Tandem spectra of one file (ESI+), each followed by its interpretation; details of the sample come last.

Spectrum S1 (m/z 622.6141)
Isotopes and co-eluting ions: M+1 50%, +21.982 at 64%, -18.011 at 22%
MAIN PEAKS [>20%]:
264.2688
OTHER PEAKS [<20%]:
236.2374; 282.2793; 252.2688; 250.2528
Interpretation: ceramide; Cer 18:1;O2/22:0; C40H79NO3; [M+H]+. Double-bond positions are not determined. RT 15.6 min. Collision energy 27.5.
Fragment ions: m/z 236.2374 C16H30N+; m/z 252.2688 C17H34N+; m/z 264.2688 C18H34N+

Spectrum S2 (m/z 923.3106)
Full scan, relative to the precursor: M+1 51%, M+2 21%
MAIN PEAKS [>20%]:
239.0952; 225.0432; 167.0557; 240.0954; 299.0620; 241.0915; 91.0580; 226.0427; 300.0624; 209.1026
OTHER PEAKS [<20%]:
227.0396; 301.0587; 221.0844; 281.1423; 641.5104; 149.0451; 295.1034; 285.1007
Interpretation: Not annotated. RT 16.7 min. Collision energy 27.5.

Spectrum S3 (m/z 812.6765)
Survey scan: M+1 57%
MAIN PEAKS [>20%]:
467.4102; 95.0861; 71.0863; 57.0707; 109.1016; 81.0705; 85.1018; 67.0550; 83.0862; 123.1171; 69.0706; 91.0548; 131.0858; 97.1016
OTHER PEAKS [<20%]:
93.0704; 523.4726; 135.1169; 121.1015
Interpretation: Level 3: TG 48:6 | C51H86O6 | [M+NH4]+. RT 16.6 min. Collision energy 27.5.
Fragment ions: m/z 57.0707 C4H9+; m/z 67.0550 C5H7+; m/z 69.0706 C5H9+; m/z 71.0863 C5H11+; m/z 81.0705 C6H9+; m/z 83.0862 C6H11+; m/z 85.1018 C6H13+; m/z 91.0548 C7H7+; m/z 93.0704 C7H9+; m/z 95.0861 C7H11+; m/z 97.1016 C7H13+; m/z 109.1016 C8H13+; m/z 131.0858 C10H11+; m/z 467.4102 C29H55O4+; m/z 523.4726 C33H63O4+

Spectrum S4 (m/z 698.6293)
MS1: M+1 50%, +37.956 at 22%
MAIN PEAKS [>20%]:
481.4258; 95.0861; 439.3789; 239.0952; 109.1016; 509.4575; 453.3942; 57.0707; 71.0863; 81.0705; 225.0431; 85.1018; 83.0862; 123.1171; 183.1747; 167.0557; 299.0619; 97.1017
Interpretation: Ion formula C42H84NO6+; adduct and structure open. RT 16.4 min. Collision energy 27.5.
Fragment ions: m/z 57.0707 C4H9+; m/z 71.0863 C5H11+; m/z 81.0705 C6H9+; m/z 83.0862 C6H11+; m/z 85.1018 C6H13+; m/z 95.0861 C7H11+; m/z 97.1017 C7H13+; m/z 109.1016 C8H13+; m/z 167.0557 C5H11O6+; m/z 183.1747 C12H23O+; m/z 439.3789 C27H51O4+; m/z 453.3942 C28H53O4+; m/z 481.4258 C30H57O4+; m/z 509.4575 C32H61O4+

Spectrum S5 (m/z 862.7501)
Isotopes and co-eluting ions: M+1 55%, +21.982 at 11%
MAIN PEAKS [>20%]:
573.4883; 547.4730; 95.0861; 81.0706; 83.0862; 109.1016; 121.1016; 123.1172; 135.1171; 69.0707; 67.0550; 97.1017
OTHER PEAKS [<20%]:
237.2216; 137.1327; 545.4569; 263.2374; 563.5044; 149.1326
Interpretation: Ion formula C53H100NO7+; adduct and structure open. Likely class: Glycerolipids. RT 14.9 min. Collision energy 27.5.
Fragment ions: m/z 67.0550 C5H7+; m/z 69.0707 C5H9+; m/z 81.0706 C6H9+; m/z 83.0862 C6H11+; m/z 95.0861 C7H11+; m/z 97.1017 C7H13+; m/z 109.1016 C8H13+; m/z 137.1327 C10H17+; m/z 237.2216 C16H29O+; m/z 263.2374 C18H31O+; m/z 545.4569 C35H61O4+; m/z 547.4730 C35H63O4+; m/z 563.5044 C36H67O4+; m/z 573.4883 C37H65O4+

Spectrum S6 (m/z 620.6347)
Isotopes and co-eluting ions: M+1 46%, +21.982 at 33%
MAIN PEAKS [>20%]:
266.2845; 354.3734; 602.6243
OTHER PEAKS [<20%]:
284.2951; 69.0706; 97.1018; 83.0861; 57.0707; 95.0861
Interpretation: Ion formula C41H82NO2+; adduct and structure open. RT 16.0 min. Collision energy 27.5.
Ranked candidates for C41H81NO2 [M+H]+: 0.21 CCCCCCCCCCCCCC=CC(O)C(C)NC(=O)CCCCCCCCCCCCCCCCCCCCCC (in silico); 0.79 other
Fragment ions: m/z 69.0706 C5H9+; m/z 83.0861 C6H11+; m/z 97.1018 C7H13+; m/z 266.2845 C18H36N+; m/z 284.2951 C18H38NO+; m/z 354.3734 C23H48NO+; m/z 602.6243 C41H80NO+ (loss of H2O)

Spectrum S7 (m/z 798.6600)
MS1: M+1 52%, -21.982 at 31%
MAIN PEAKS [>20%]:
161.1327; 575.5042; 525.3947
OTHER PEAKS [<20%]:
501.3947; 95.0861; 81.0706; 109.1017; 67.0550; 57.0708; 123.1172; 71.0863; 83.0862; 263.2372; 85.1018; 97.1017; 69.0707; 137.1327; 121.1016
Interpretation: Ion formula probably C50H88NO6+. RT 16.4 min. Collision energy 27.5.
Fragment ions: m/z 57.0708 C4H9+; m/z 67.0550 C5H7+; m/z 69.0707 C5H9+; m/z 71.0863 C5H11+; m/z 81.0706 C6H9+; m/z 83.0862 C6H11+; m/z 85.1018 C6H13+; m/z 95.0861 C7H11+; m/z 97.1017 C7H13+; m/z 109.1017 C8H13+; m/z 161.1327 C12H17+; m/z 263.2372 C18H31O+; m/z 501.3947 C32H53O4+; m/z 525.3947 C34H53O4+; m/z 575.5042 C37H67O4+

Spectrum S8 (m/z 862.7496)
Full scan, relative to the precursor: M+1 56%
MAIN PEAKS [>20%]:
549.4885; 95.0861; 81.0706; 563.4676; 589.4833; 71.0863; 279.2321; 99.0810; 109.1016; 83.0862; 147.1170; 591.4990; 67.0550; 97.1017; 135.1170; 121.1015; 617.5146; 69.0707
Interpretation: Ion formula C53H100NO7+; adduct and structure open. RT 16.2 min. Collision energy 27.5.
Fragment ions: m/z 67.0550 C5H7+; m/z 69.0707 C5H9+; m/z 71.0863 C5H11+; m/z 81.0706 C6H9+; m/z 83.0862 C6H11+; m/z 95.0861 C7H11+; m/z 97.1017 C7H13+; m/z 99.0810 C6H11O+; m/z 109.1016 C8H13+; m/z 147.1170 C11H15+; m/z 279.2321 C18H31O2+; m/z 549.4885 C35H65O4+; m/z 563.4676 C35H63O5+; m/z 589.4833 C37H65O5+; m/z 591.4990 C37H67O5+; m/z 617.5146 C39H69O5+

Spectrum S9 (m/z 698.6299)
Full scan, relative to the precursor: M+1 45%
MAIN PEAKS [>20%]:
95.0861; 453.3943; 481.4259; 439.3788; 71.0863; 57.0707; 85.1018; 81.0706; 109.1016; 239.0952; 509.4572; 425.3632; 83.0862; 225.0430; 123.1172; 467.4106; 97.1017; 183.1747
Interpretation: Ion formula C42H84NO6+; adduct and structure open. Likely class: Glycerolipids. RT 16.8 min. Collision energy 27.5.
Fragment ions: m/z 57.0707 C4H9+; m/z 71.0863 C5H11+; m/z 81.0706 C6H9+; m/z 83.0862 C6H11+; m/z 85.1018 C6H13+; m/z 95.0861 C7H11+; m/z 97.1017 C7H13+; m/z 109.1016 C8H13+; m/z 183.1747 C12H23O+; m/z 425.3632 C26H49O4+; m/z 439.3788 C27H51O4+; m/z 453.3943 C28H53O4+; m/z 467.4106 C29H55O4+; m/z 481.4259 C30H57O4+; m/z 509.4572 C32H61O4+

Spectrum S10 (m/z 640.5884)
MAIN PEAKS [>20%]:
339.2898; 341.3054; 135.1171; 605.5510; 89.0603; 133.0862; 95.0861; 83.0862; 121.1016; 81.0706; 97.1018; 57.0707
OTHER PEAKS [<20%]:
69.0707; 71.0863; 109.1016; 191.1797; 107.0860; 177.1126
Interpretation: Ion C39H78NO5+, likely [M+NH4]+ of C39H74O5; structure open. Likely class: Glycerolipids. RT 14.9 min. Collision energy 27.5.
Fragment ions: m/z 57.0707 C4H9+; m/z 69.0707 C5H9+; m/z 71.0863 C5H11+; m/z 81.0706 C6H9+; m/z 83.0862 C6H11+; m/z 95.0861 C7H11+; m/z 97.1018 C7H13+; m/z 107.0860 C8H11+; m/z 109.1016 C8H13+; m/z 191.1797 C14H23+; m/z 339.2898 C21H39O3+; m/z 341.3054 C21H41O3+; m/z 605.5510 C39H73O4+ (loss of H2O + NH3)

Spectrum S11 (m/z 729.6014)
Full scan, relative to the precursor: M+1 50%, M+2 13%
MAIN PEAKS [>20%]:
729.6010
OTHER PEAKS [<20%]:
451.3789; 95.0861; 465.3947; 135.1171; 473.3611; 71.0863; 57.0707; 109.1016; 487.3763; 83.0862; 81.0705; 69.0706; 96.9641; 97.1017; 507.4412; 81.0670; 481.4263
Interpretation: Ion formula probably C44H82NaO6+. RT 16.8 min. Collision energy 27.5.
Fragment ions: m/z 57.0707 C4H9+; m/z 69.0706 C5H9+; m/z 71.0863 C5H11+; m/z 81.0705 C6H9+; m/z 83.0862 C6H11+; m/z 95.0861 C7H11+; m/z 97.1017 C7H13+; m/z 109.1016 C8H13+; m/z 473.3611 C28H50NaO4+; m/z 487.3763 C29H52NaO4+; m/z 729.6010 C44H82NaO6+ precursor

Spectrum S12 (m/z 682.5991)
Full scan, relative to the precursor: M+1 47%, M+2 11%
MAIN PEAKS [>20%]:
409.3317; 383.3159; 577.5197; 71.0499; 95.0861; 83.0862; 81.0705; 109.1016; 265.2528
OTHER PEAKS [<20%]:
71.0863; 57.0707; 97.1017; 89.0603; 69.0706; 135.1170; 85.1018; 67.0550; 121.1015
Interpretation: Ion C41H80NO6+, likely [M+NH4]+ of C41H76O6; structure open. Likely class: Glycerolipids. RT 15.4 min. Collision energy 27.5.
Fragment ions: m/z 57.0707 C4H9+; m/z 67.0550 C5H7+; m/z 69.0706 C5H9+; m/z 71.0499 C4H7O+; m/z 71.0863 C5H11+; m/z 81.0705 C6H9+; m/z 83.0862 C6H11+; m/z 85.1018 C6H13+; m/z 95.0861 C7H11+; m/z 97.1017 C7H13+; m/z 109.1016 C8H13+; m/z 265.2528 C18H33O+; m/z 383.3159 C23H43O4+; m/z 409.3317 C25H45O4+; m/z 577.5197 C37H69O4+

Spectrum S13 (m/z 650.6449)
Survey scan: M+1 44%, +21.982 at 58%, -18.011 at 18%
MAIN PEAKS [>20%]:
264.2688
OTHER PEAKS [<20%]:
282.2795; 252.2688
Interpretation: Level 3: Cer 18:1;O2/24:0 | C42H83NO3 | [M+H]+. Double-bond positions are not determined. RT 16.9 min. Collision energy 27.5.
Fragment ions: m/z 252.2688 C17H34N+; m/z 264.2688 C18H34N+; m/z 282.2795 C18H36NO+

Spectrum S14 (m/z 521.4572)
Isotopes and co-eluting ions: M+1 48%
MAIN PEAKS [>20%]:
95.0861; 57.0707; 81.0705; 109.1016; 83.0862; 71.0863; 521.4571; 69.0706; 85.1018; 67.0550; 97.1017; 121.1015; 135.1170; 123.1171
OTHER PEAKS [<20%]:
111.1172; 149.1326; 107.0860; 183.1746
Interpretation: Ion formula C33H61O4+; adduct and structure open. RT 17.3 min. Collision energy 27.5.
Fragment ions: m/z 57.0707 C4H9+; m/z 67.0550 C5H7+; m/z 69.0706 C5H9+; m/z 71.0863 C5H11+; m/z 81.0705 C6H9+; m/z 83.0862 C6H11+; m/z 85.1018 C6H13+; m/z 95.0861 C7H11+; m/z 97.1017 C7H13+; m/z 107.0860 C8H11+; m/z 109.1016 C8H13+; m/z 111.1172 C8H15+; m/z 183.1746 C12H23O+; m/z 521.4571 C33H61O4+ precursor

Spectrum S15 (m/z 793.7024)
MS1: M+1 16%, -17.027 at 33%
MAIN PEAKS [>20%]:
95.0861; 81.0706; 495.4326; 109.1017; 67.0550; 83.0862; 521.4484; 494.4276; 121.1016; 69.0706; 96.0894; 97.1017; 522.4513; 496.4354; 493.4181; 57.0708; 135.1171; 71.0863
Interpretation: Ion formula C48H93N2O6+; adduct and structure open. This ion alone may not settle the call. RT 17.4 min. Collision energy 27.5.
Fragment ions: m/z 57.0708 C4H9+; m/z 67.0550 C5H7+; m/z 69.0706 C5H9+; m/z 71.0863 C5H11+; m/z 81.0706 C6H9+; m/z 83.0862 C6H11+; m/z 95.0861 C7H11+; m/z 97.1017 C7H13+; m/z 109.1017 C8H13+

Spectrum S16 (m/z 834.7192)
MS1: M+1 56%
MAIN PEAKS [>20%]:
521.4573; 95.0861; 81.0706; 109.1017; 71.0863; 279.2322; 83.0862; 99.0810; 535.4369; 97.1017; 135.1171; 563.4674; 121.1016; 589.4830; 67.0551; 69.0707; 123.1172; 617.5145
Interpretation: Ion formula C51H96NO7+; adduct and structure open. RT 15.0 min. Collision energy 27.5.
Fragment ions: m/z 67.0551 C5H7+; m/z 69.0707 C5H9+; m/z 71.0863 C5H11+; m/z 81.0706 C6H9+; m/z 83.0862 C6H11+; m/z 95.0861 C7H11+; m/z 97.1017 C7H13+; m/z 99.0810 C6H11O+; m/z 109.1017 C8H13+; m/z 279.2322 C18H31O2+; m/z 521.4573 C33H61O4+; m/z 535.4369 C33H59O5+; m/z 563.4674 C35H63O5+; m/z 617.5145 C39H69O5+

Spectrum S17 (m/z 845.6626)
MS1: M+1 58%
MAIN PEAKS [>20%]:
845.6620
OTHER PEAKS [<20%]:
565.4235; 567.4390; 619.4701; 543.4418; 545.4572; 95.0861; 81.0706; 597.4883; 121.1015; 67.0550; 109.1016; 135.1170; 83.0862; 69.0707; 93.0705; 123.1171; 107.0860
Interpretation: Ion C53H90NaO6+, likely [M+Na]+ of C53H90O6; structure open. Likely class: Glycerolipids. RT 16.6 min. Collision energy 27.5.
Fragment ions: m/z 67.0550 C5H7+; m/z 69.0707 C5H9+; m/z 81.0706 C6H9+; m/z 83.0862 C6H11+; m/z 93.0705 C7H9+; m/z 95.0861 C7H11+; m/z 107.0860 C8H11+; m/z 109.1016 C8H13+; m/z 565.4235 C35H58NaO4+; m/z 567.4390 C35H60NaO4+; m/z 845.6620 C53H90NaO6+ precursor

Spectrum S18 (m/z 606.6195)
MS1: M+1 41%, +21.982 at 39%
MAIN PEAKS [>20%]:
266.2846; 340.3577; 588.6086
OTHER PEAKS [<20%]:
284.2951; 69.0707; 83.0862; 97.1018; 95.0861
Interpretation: Ion formula C40H80NO2+; adduct and structure open. RT 15.3 min. Collision energy 27.5.
Fragment ions: m/z 69.0707 C5H9+; m/z 83.0862 C6H11+; m/z 97.1018 C7H13+; m/z 266.2846 C18H36N+; m/z 284.2951 C18H38NO+; m/z 340.3577 C22H46NO+; m/z 588.6086 C40H78NO+ (loss of H2O)

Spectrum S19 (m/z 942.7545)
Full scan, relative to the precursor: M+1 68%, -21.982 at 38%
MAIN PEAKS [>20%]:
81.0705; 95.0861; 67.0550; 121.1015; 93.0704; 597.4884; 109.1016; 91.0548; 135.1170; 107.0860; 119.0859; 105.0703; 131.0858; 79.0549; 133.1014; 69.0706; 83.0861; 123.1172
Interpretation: Lipid: TG 58:11 (C61H96O6, [M+NH4]+). RT 17.1 min. Collision energy 27.5.
Fragment ions: m/z 67.0550 C5H7+; m/z 69.0706 C5H9+; m/z 79.0549 C6H7+; m/z 81.0705 C6H9+; m/z 83.0861 C6H11+; m/z 91.0548 C7H7+; m/z 93.0704 C7H9+; m/z 95.0861 C7H11+; m/z 105.0703 C8H9+; m/z 107.0860 C8H11+; m/z 109.1016 C8H13+; m/z 119.0859 C9H11+; m/z 131.0858 C10H11+; m/z 133.1014 C10H13+; m/z 597.4884 C39H65O4+

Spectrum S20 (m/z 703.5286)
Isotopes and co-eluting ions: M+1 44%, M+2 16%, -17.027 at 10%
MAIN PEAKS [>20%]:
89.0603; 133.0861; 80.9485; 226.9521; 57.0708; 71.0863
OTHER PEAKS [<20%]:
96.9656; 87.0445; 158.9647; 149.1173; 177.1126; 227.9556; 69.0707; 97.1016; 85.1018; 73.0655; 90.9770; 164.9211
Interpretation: Ion formula probably C41H76KO6+. RT 14.9 min. Collision energy 27.5.
Fragment ions: m/z 57.0708 C4H9+; m/z 69.0707 C5H9+; m/z 71.0863 C5H11+; m/z 73.0655 C4H9O+; m/z 85.1018 C6H13+; m/z 87.0445 C4H7O2+; m/z 97.1016 C7H13+

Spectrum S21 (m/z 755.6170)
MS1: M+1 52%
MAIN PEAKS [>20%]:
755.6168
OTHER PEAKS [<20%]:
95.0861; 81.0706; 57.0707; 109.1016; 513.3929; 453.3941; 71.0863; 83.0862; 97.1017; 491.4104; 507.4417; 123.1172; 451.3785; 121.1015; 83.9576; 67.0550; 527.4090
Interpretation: Ion formula probably C46H84NaO6+. RT 16.8 min. Collision energy 27.5.
Fragment ions: m/z 57.0707 C4H9+; m/z 67.0550 C5H7+; m/z 71.0863 C5H11+; m/z 81.0706 C6H9+; m/z 83.0862 C6H11+; m/z 95.0861 C7H11+; m/z 97.1017 C7H13+; m/z 109.1016 C8H13+; m/z 453.3941 C26H54NaO4+; m/z 513.3929 C31H54NaO4+; m/z 527.4090 C32H56NaO4+; m/z 755.6168 C46H84NaO6+ precursor

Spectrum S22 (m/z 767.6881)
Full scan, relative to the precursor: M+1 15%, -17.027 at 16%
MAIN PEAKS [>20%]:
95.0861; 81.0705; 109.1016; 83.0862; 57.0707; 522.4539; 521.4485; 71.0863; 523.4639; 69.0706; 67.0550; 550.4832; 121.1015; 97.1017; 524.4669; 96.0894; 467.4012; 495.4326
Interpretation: Ion formula C46H91N2O6+; adduct and structure open. This ion alone may not settle the call. RT 17.4 min. Collision energy 27.5.
Fragment ions: m/z 57.0707 C4H9+; m/z 67.0550 C5H7+; m/z 69.0706 C5H9+; m/z 71.0863 C5H11+; m/z 81.0705 C6H9+; m/z 83.0862 C6H11+; m/z 95.0861 C7H11+; m/z 97.1017 C7H13+; m/z 109.1016 C8H13+; m/z 522.4539 C32H60NO4+

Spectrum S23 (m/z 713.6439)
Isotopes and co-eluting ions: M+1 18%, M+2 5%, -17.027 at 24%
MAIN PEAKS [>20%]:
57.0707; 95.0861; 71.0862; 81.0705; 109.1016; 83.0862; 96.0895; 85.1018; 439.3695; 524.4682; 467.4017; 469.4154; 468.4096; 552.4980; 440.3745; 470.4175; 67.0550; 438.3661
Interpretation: Ion formula C42H85N2O6+; adduct and structure open. This ion alone may not settle the call. RT 16.2 min. Collision energy 27.5.
Fragment ions: m/z 57.0707 C4H9+; m/z 67.0550 C5H7+; m/z 71.0862 C5H11+; m/z 81.0705 C6H9+; m/z 83.0862 C6H11+; m/z 85.1018 C6H13+; m/z 95.0861 C7H11+; m/z 109.1016 C8H13+; m/z 440.3745 C26H50NO4+; m/z 524.4682 C32H62NO4+

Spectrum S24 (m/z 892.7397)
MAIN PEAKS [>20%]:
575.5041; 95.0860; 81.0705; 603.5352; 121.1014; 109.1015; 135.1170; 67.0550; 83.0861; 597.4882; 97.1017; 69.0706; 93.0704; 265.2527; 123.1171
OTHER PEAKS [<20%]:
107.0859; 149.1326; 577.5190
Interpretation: Ion C57H98NO6+, likely [M+NH4]+ of C57H94O6; structure open. Likely class: Glycerolipids. RT 17.0 min. Collision energy 27.5.
Fragment ions: m/z 67.0550 C5H7+; m/z 69.0706 C5H9+; m/z 81.0705 C6H9+; m/z 83.0861 C6H11+; m/z 93.0704 C7H9+; m/z 95.0860 C7H11+; m/z 97.1017 C7H13+; m/z 107.0859 C8H11+; m/z 109.1015 C8H13+; m/z 265.2527 C18H33O+; m/z 575.5041 C37H67O4+; m/z 597.4882 C39H65O4+; m/z 603.5352 C39H71O4+

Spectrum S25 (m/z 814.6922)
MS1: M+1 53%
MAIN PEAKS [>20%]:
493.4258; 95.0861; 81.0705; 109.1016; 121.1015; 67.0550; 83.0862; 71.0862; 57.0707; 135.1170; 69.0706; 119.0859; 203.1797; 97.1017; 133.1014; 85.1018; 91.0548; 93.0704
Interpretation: Ion C51H92NO6+, likely [M+NH4]+ of C51H88O6; structure open. RT 17.0 min. Collision energy 27.5.
Fragment ions: m/z 57.0707 C4H9+; m/z 67.0550 C5H7+; m/z 69.0706 C5H9+; m/z 71.0862 C5H11+; m/z 81.0705 C6H9+; m/z 83.0862 C6H11+; m/z 85.1018 C6H13+; m/z 91.0548 C7H7+; m/z 93.0704 C7H9+; m/z 95.0861 C7H11+; m/z 97.1017 C7H13+; m/z 109.1016 C8H13+; m/z 119.0859 C9H11+; m/z 133.1014 C10H13+; m/z 203.1797 C15H23+; m/z 493.4258 C31H57O4+

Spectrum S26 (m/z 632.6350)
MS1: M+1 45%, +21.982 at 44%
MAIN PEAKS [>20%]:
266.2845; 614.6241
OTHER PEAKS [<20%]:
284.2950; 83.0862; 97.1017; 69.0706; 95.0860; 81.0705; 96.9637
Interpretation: Ion formula C42H82NO2+; adduct and structure open. RT 14.9 min. Collision energy 27.5.
Fragment ions: m/z 69.0706 C5H9+; m/z 83.0862 C6H11+; m/z 95.0860 C7H11+; m/z 97.1017 C7H13+; m/z 266.2845 C18H36N+; m/z 614.6241 C42H80NO+ (loss of H2O)

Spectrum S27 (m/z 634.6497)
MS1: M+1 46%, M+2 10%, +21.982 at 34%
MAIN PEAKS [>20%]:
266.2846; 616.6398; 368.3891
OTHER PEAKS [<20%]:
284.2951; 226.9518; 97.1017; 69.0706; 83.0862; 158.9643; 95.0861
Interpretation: Ion formula C42H84NO2+; adduct and structure open. RT 16.6 min. Collision energy 27.5.
Fragment ions: m/z 69.0706 C5H9+; m/z 97.1017 C7H13+; m/z 266.2846 C18H36N+; m/z 284.2951 C18H38NO+; m/z 368.3891 C24H50NO+; m/z 616.6398 C42H82NO+ (loss of H2O)

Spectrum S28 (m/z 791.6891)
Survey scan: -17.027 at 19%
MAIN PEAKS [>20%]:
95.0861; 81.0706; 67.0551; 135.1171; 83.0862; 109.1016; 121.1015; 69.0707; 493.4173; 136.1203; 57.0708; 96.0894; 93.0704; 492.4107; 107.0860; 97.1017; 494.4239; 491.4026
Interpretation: Ion formula C48H91N2O6+; adduct and structure open. This ion alone may not settle the call. RT 16.5 min. Collision energy 27.5.
Fragment ions: m/z 57.0708 C4H9+; m/z 67.0551 C5H7+; m/z 69.0707 C5H9+; m/z 81.0706 C6H9+; m/z 83.0862 C6H11+; m/z 93.0704 C7H9+; m/z 95.0861 C7H11+; m/z 97.1017 C7H13+; m/z 107.0860 C8H11+; m/z 109.1016 C8H13+; m/z 494.4239 C30H56NO4+

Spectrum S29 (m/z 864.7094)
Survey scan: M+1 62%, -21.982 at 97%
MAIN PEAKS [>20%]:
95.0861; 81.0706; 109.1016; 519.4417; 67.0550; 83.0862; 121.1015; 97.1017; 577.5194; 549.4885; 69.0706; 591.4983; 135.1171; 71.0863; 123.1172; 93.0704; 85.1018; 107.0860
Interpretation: [M+NH4]+ of TG 52:8, C55H90O6 (rule-based lipid annotation). Sum composition; the individual chains are not resolved. RT 16.7 min. Collision energy 27.5.
Fragment ions: m/z 67.0550 C5H7+; m/z 69.0706 C5H9+; m/z 71.0863 C5H11+; m/z 81.0706 C6H9+; m/z 83.0862 C6H11+; m/z 85.1018 C6H13+; m/z 93.0704 C7H9+; m/z 95.0861 C7H11+; m/z 97.1017 C7H13+; m/z 107.0860 C8H11+; m/z 109.1016 C8H13+; m/z 519.4417 C33H59O4+; m/z 549.4885 C35H65O4+

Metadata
Species: Homo sapiens
MS platform: Thermo Q Exactive Orbitrap
Study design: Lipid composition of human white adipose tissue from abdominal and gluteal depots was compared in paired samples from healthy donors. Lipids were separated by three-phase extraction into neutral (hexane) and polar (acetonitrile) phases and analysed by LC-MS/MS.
Extract: hexane phase (neutral lipids)
Material: adipose tissue
Clinical group: healthy
This injection: sample source: Gluteal WAT; extraction phase: HEX
Dataset: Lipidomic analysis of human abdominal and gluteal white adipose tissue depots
